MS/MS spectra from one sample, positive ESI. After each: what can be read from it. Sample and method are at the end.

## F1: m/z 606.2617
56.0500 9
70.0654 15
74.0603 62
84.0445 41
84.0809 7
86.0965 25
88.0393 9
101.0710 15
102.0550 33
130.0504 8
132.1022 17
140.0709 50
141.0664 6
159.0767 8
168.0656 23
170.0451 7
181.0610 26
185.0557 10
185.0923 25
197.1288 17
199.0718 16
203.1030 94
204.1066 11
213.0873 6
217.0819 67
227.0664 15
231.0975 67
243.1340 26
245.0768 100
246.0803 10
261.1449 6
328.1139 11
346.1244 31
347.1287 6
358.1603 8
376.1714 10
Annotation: Peaks explained: 245.0768 C9H13N2O6+, 231.0975 C9H15N2O5+, 203.1030 C8H15N2O4+. Likely formula C24H39N5O13 ([M+H]+, ion C24H40N5O13+). Likely class: Carboxylic acids and derivatives. Retention time: 2.0 min.

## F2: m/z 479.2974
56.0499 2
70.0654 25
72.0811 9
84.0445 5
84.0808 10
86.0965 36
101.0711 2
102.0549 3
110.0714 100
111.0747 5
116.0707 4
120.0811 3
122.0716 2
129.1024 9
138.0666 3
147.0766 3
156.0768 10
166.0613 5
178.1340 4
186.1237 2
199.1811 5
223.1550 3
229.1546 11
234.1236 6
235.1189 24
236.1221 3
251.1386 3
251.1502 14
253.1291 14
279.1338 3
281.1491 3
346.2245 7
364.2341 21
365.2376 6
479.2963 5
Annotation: Assigned ions: 110.0714 C5H8N3+, 86.0965 C5H12N+, 70.0654 C4H8N+. Likely formula C23H38N6O5 ([M+H]+, ion C23H39N6O5+). Likely class: Polypeptides. Retention time: 2.1 min.

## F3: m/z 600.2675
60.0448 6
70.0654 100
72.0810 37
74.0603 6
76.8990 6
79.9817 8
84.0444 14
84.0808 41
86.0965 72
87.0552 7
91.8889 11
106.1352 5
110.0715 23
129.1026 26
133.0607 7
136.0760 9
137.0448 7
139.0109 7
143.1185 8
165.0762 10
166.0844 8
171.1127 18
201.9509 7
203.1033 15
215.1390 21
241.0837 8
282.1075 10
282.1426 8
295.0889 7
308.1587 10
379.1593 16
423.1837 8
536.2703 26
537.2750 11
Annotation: Likely formula C24H43N5O9S ([M+Na]+, ion C24H43N5NaO9S+). Likely class: Polypeptides. This ion alone may not settle the call. Retention time: 2.1 min.

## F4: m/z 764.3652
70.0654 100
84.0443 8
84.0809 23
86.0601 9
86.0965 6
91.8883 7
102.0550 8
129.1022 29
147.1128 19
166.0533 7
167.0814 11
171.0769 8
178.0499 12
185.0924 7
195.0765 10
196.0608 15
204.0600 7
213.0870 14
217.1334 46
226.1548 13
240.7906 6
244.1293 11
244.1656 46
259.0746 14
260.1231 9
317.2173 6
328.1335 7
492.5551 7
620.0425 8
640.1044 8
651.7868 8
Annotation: Main product ions: 217.1334 C13H17N2O+, 70.0654 C4H8N+. Likely formula C35H53N7O10S ([M+H]+, ion C35H54N7O10S+). Likely class: Polypeptides. Retention time: 2.1 min.
Chance of each structure for C35H53N7O10S [M+H]+: 10% CS(=O)CCC(NC(=O)C(N)CCC(=O)O)C(=O)N1CCCC1C(=O)NC(Cc1ccccc1)C(=O)N1CCCC1C(=O)NC(CCCCN)C(=O)O (in silico); 90% something else

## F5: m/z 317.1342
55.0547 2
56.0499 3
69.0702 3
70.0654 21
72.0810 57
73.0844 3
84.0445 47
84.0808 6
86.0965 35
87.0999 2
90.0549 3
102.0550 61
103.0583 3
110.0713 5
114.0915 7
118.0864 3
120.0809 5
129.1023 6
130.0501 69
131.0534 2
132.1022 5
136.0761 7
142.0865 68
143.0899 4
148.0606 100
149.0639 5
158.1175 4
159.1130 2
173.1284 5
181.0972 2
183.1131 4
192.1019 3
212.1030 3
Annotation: Fragments: 148.0606 C5H10NO4+, 142.0865 C7H12NO2+, 130.0501 C5H8NO3+, 102.0550 C4H8NO2+, 84.0445 C4H6NO+, 72.0810 C4H10N+. Likely formula C13H20N2O7 ([M+H]+, ion C13H21N2O7+). Likely class: Carboxylic acids and derivatives. Retention time: 2.2 min.

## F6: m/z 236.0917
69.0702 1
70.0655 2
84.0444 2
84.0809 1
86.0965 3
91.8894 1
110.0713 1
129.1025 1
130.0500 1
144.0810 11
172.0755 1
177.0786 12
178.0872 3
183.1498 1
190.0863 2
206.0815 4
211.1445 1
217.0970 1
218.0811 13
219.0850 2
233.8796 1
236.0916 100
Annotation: Fragment formulas: 218.0811 C12H12NO3+, 206.0815 C11H12NO3+, 178.0872 C10H12NO2+, 144.0810 C10H10N+. Composition C12H14NO4+; not identified further. Retention time: 2.2 min.

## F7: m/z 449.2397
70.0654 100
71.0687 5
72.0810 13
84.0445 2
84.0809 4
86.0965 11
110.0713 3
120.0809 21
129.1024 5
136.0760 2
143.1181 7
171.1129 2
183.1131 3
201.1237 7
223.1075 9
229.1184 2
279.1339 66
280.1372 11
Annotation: Assigned ions: 279.1339 C14H19N2O4+, 120.0809 C8H10N+, 72.0810 C4H10N+, 70.0654 C4H8N+. Likely formula C22H32N4O6 ([M+H]+, ion C22H33N4O6+). Likely class: Polypeptides. Retention time: 2.3 min.

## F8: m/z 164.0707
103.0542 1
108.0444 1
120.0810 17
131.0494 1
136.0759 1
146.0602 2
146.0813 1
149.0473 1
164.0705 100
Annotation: Likely formula C9H9NO2 ([M+H]+, ion C9H10NO2+). Retention time: 2.3 min.

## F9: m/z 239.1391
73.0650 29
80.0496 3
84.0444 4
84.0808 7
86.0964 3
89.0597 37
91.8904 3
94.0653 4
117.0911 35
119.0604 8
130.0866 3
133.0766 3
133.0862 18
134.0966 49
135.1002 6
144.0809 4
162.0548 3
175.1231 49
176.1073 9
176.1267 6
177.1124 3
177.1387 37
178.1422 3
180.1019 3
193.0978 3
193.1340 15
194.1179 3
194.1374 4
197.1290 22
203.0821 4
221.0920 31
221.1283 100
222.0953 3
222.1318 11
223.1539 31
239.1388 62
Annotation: Fragments: 221.1283 C12H17N2O2+, 175.1231 C11H15N2+, 134.0966 C9H12N+. Composition C12H19N2O3+; not identified further. Retention time: 2.3 min.

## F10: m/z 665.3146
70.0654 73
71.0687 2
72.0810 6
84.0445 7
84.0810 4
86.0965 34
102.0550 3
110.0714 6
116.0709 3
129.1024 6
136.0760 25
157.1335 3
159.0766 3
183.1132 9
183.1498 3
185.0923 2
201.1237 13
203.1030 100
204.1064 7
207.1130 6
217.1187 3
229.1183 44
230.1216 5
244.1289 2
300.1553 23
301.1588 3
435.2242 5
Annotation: Peaks explained: 229.1183 C10H17N2O4+, 203.1030 C8H15N2O4+, 86.0965 C5H12N+, 70.0654 C4H8N+. Likely formula C30H44N6O11 ([M+H]+, ion C30H45N6O11+). Likely class: Polypeptides. Retention time: 2.3 min.
Chance of each structure for C30H44N6O11 [M+H]+: 14% CC(C)CC(N)C(=O)NC(CC(=O)O)C(=O)NC(C)C(=O)NC(Cc1ccc(O)cc1)C(=O)N1CCCC1C(=O)NC(CO)C(=O)O (in silico); 86% something else

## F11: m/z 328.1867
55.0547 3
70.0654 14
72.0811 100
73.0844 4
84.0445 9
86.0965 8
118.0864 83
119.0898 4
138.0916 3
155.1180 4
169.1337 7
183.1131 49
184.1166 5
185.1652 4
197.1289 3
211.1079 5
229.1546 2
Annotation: Likely formula C15H25N3O5 ([M+H]+, ion C15H26N3O5+). Retention time: 2.3 min.
Chance of each structure: 19% CC(C)C(NC(=O)C(NC(=O)C1CCC(=O)N1)C(C)C)C(=O)O as [M+H]+ (in silico); 11% Glu-Val-Val, CC(C)C(NC(=O)C(NC(=O)C(N)CCC(=O)O)C(C)C)C(=O)O as [M+H-H2O]+; 70% something else

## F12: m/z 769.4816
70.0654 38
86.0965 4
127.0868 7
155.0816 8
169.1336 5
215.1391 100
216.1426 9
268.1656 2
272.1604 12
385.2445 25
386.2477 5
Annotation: Assigned ions: 215.1391 C10H19N2O3+, 70.0654 C4H8N+. Composition C36H65N8O10+; not identified further. Likely class: Polypeptides. Retention time: 2.4 min.
Chance of each structure for C18H32N4O5 [2M+H]+: 11% CC(C)CC(N)C(=O)NCC(=O)N1CCCC1C(=O)NC(C(=O)O)C(C)C (in silico); 9% CCC(C)C(N)C(=O)NCC(=O)N1CCCC1C(=O)NC(C(=O)O)C(C)C (in silico); 80% something else

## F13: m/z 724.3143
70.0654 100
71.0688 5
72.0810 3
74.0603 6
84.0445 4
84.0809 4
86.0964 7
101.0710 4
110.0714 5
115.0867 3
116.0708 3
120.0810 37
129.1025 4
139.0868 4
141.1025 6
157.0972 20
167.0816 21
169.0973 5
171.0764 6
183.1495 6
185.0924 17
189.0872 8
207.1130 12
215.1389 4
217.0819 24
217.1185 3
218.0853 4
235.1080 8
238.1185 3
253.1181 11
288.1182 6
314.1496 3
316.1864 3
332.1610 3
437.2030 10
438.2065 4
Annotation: Fragment formulas: 217.0819 C8H13N2O5+, 120.0810 C8H10N+, 70.0654 C4H8N+. Likely formula C31H45N7O13 ([M+H]+, ion C31H46N7O13+). Likely class: Polypeptides. Retention time: 2.4 min.
Chance of each structure for C31H45N7O13 [M+H]+: 20% CC(NC(=O)C(CC(=O)O)NC(=O)C(N)C(C)O)C(=O)N1CCCC1C(=O)NC(CO)C(=O)NC(Cc1ccccc1)C(=O)NC(CO)C(=O)O (in silico); 80% something else

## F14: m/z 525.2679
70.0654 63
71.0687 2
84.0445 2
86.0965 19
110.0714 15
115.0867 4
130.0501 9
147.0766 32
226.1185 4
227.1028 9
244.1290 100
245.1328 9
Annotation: Assigned ions: 244.1290 C10H18N3O4+, 70.0654 C4H8N+. Composition C23H37N6O8+; not identified further. Likely class: Polypeptides. Retention time: 2.4 min.

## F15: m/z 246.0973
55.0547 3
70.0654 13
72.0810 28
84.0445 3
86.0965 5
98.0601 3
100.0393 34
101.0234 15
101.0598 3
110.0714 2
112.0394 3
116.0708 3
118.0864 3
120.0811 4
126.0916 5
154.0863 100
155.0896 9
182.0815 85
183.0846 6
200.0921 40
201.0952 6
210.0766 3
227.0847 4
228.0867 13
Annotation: Likely formula C10H15NO6 ([M+H]+, ion C10H16NO6+). Likely class: Carboxylic acids and derivatives. Retention time: 2.4 min.
Chance of each structure for C10H15NO6 [M+H]+: 13% CC(C)C(NC(=O)C(=O)CCC(=O)O)C(=O)O (in silico); 5% 2-formamido-3-oxo-2-propan-2-ylhexanedioic acid, CC(C)C(NC=O)(C(=O)O)C(=O)CCC(=O)O; 82% something else

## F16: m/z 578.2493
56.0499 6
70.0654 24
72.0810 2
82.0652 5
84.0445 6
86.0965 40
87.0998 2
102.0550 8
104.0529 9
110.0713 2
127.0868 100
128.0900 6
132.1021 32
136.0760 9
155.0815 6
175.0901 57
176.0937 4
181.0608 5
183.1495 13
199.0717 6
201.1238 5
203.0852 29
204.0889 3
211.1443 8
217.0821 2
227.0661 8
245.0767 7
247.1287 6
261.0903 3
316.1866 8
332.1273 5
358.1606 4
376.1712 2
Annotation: Main product ions: 175.0901 C7H15N2OS+, 127.0868 C6H11N2O+, 86.0965 C5H12N+. Likely formula C23H39N5O10S ([M+H]+, ion C23H40N5O10S+). Likely class: Carboxylic acids and derivatives. Retention time: 2.4 min.
Chance of each structure for C23H39N5O10S [M+H]+: 10% CCC(C)C(NC(=O)C(CC(=O)O)NC(=O)C(CCC(=O)O)NC(=O)C(CCSC)NC(=O)C(C)N)C(=O)O (in silico); 90% something else

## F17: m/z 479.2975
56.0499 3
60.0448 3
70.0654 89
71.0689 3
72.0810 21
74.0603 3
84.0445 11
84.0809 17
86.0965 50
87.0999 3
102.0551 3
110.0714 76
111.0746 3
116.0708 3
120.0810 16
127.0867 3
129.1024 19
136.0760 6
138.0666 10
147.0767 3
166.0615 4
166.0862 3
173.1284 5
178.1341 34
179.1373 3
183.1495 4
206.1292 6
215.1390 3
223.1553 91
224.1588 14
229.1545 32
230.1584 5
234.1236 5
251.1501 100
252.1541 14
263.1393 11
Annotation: Fragment formulas: 251.1501 C12H19N4O2+, 223.1553 C11H19N4O+, 70.0654 C4H8N+. Composition C23H39N6O5+; not identified further. Likely class: Polypeptides. Retention time: 2.5 min.

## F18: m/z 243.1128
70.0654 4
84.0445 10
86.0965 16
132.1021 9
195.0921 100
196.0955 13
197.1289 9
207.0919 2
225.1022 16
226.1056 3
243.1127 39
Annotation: Main product ions: 225.1022 C14H13N2O+, 195.0921 C13H11N2+. Likely formula C14H14N2O2 ([M+H]+, ion C14H15N2O2+). Retention time: 2.5 min.
Chance of each structure for C14H14N2O2 [M+H]+: 48% Fusarindole C, OCCC(O)c1nccc2c1[nH]c1ccccc12; 3% [3-(hydroxymethyl)-9-methylpyrido[3,4-b]indol-4-yl]methanol, Cn1c2ccccc2c2c(CO)c(CO)ncc21; 49% something else

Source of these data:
Sample origin: Lactobacillus plantarum
MS platform: Q Exactive
Preparation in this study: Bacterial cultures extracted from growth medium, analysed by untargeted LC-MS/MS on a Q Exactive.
Sample metadata: material: bacterial culture; time: 72 h; strain: G000203855 | Lactiplantibacillus plantarum ATCC BAA 793; treatment: bile acids added
Title: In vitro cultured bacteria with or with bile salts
